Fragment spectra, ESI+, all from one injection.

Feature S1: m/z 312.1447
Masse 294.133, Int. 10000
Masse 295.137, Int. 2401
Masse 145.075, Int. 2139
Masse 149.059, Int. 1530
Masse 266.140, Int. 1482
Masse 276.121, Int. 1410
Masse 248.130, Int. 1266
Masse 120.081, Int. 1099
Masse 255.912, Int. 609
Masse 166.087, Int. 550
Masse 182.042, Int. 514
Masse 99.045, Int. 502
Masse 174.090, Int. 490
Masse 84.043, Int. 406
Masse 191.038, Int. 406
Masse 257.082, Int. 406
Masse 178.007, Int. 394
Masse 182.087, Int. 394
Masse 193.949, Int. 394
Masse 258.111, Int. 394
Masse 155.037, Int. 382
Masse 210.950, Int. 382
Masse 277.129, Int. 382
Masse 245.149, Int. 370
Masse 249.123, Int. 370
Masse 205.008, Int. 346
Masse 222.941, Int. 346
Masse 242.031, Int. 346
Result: Likely formula C15H21NO6 ([M+H]+, ion C15H22NO6+). RT = 0.9 min.
Structure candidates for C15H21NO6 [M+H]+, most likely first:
- CC1OC(O)(CNC(Cc2ccccc2)C(=O)O)C(O)C1O (in silico) 0.14
- CC1OC(O)C(NC(Cc2ccccc2)C(=O)O)C(O)C1O (in silico) 0.03
- not listed 0.83
Assigned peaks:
- 294.133 C15H20NO5+ (loss of H2O)
- 266.140 C14H20NO4+ (loss of CH2O2)
- 248.130 C14H18NO3+ (loss of CH2O2 + H2O)
- 166.087 C9H12NO2+
- 149.059 C9H9O2+
- 120.081 C8H10N+
- 99.045 C5H7O2+

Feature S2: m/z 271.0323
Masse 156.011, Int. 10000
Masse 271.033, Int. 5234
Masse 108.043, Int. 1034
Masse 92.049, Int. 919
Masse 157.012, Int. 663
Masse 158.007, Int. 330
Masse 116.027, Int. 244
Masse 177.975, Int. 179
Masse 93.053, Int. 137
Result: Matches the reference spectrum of sulfamethizole. Formula C9H10N4O2S2, ion [M+H]+, structure Cc1nnc(NS(=O)(=O)c2ccc(N)cc2)s1. RT = 2.2 min.
Assigned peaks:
- 271.033 C9H11N4O2S2+ precursor
- 156.011 C6H6NO2S+ from *S(=O)(=O)c1ccc(N)cc1
- 116.027 C3H6N3S+
- 92.049 C6H6N+ from *c1ccc(N)cc1

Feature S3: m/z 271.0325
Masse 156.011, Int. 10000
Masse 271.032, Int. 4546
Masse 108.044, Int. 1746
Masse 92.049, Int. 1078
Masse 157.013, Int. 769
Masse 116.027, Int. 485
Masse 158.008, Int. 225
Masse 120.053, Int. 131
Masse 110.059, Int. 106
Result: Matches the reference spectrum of sulfamethizole. Formula C9H10N4O2S2, ion [M+H]+, structure Cc1nnc(NS(=O)(=O)c2ccc(N)cc2)s1. Belongs to Benzenoids / Benzene and substituted derivatives. RT = 2.2 min.
Assigned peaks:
- 271.032 C9H11N4O2S2+ precursor
- 158.008 C6H8NS2+
- 156.011 C6H6NO2S+ from *S(=O)(=O)c1ccc(N)cc1
- 116.027 C3H6N3S+
- 108.044 C6H6NO+
- 92.049 C6H6N+ from *c1ccc(N)cc1

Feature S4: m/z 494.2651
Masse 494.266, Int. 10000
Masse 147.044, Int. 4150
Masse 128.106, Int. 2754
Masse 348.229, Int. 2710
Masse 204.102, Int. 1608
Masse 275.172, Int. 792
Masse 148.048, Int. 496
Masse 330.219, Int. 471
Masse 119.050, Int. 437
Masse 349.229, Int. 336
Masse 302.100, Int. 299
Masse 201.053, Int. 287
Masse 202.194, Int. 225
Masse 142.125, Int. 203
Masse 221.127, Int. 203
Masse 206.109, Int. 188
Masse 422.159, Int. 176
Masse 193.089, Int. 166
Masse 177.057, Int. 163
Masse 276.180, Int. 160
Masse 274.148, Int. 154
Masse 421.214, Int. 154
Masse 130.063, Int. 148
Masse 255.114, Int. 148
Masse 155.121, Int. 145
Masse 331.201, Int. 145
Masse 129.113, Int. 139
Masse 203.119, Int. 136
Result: Likely formula C28H35N3O5 ([M+H]+, ion C28H36N3O5+). RT = 2.9 min.
Assigned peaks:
- 494.266 C28H36N3O5+ precursor
- 348.229 C19H30N3O3+
- 330.219 C19H28N3O2+
- 204.102 C12H14NO2+
- 147.044 C9H7O2+
- 119.050 C8H7O+

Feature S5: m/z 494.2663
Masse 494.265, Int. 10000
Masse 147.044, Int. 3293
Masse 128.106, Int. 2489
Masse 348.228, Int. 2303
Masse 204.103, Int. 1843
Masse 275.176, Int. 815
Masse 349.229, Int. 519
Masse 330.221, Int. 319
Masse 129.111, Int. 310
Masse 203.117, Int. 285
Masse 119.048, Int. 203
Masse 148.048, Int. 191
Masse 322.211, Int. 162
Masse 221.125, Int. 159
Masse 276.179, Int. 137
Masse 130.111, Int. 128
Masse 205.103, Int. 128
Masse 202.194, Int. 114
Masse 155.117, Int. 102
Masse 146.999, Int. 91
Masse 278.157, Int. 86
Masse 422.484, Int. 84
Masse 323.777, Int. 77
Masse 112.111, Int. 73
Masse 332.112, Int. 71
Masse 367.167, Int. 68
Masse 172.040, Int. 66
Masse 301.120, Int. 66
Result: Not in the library, but it fragments like Dicoumaroyl Spermidine (O=C(C=Cc1ccc(O)cc1)NCCCCNCCCNC(=O)C=Cc1ccc(O)cc1) offset by +56.0262 = +C3H4O. Ion C28H36N3O5+, neutral C28H35N3O5. The scaffold is a hypothesis. RT = 2.9 min.
Assigned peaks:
- 494.265 C28H36N3O5+ precursor
- 348.228 C19H30N3O3+
- 330.221 C24H28N+
- 275.176 C16H23N2O2+
- 204.103 C12H14NO2+
- 203.117 C12H15N2O+
- 147.044 C9H7O2+
- 128.106 C7H14NO+

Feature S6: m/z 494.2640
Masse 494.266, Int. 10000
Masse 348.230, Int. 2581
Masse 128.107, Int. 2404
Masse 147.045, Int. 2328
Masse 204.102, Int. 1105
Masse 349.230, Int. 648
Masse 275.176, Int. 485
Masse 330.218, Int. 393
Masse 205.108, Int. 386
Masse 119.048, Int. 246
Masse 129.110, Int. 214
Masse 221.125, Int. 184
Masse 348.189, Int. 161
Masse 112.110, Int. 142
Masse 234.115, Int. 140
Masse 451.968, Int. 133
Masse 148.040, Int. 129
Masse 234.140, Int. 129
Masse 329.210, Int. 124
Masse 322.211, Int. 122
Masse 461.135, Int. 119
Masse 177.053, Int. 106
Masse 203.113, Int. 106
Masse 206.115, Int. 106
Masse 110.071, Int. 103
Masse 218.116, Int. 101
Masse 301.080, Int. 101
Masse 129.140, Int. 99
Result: Likely formula C28H35N3O5 ([M+H]+, ion C28H36N3O5+). RT = 2.9 min.
Assigned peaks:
- 494.266 C28H36N3O5+ precursor
- 348.189 C18H26N3O4+
- 330.218 C19H28N3O2+
- 329.210 C21H29O3+
- 322.211 C17H28N3O3+
- 275.176 C16H23N2O2+
- 204.102 C12H14NO2+
- 148.040 C8H6NO2+
- 147.045 C9H7O2+
- 128.107 C7H14NO+
- 119.048 C8H7O+
- 110.071 C5H8N3+

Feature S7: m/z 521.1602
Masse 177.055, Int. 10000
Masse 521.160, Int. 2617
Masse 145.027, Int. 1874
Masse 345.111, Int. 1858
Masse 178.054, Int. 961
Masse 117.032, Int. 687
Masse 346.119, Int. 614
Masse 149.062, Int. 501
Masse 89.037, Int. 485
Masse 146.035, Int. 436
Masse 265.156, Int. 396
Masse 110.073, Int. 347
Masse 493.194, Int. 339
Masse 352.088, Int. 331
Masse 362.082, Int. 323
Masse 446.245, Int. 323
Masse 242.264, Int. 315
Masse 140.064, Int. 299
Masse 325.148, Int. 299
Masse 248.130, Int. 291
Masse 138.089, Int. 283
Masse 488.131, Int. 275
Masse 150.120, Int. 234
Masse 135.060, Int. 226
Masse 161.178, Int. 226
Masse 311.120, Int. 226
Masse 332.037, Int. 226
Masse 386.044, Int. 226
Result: Likely formula C24H28N2O9S ([M+H]+, ion C24H29N2O9S+). RT = 3.1 min.
Structure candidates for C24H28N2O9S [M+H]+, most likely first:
- COc1cc(C=CC(=O)NCCCCNC(=O)C=Cc2ccc(OS(=O)(=O)O)c(OC)c2)ccc1O (in silico) 0.14
- not listed 0.86
Assigned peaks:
- 521.160 C24H29N2O9S+ precursor
- 178.054 C6H12NO3S+
- 177.055 C10H9O3+
- 149.062 C6H13O2S+
- 145.027 C9H5O2+
- 89.037 C7H5+

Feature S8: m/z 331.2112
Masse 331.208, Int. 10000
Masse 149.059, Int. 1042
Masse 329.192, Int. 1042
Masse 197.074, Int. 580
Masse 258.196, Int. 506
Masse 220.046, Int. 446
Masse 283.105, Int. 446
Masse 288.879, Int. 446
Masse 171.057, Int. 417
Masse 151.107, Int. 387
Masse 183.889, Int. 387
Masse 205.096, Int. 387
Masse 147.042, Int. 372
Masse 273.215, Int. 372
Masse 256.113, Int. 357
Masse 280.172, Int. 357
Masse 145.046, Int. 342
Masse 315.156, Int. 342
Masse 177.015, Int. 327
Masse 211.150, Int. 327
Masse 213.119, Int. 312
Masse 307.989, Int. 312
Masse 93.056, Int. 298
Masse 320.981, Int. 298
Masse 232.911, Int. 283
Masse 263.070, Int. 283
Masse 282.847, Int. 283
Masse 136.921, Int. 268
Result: No annotation. RT = 3.2 min

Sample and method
Source: Homo sapiens
Acquired on: impact
Sample metadata: method: C18 reverse phase, ESI positive, Maxis Impact HD; material: feces; time: day 6; extract: ethanol-water (9:1); clinical group: healthy
Dataset: Malawi Legume Study
Accession: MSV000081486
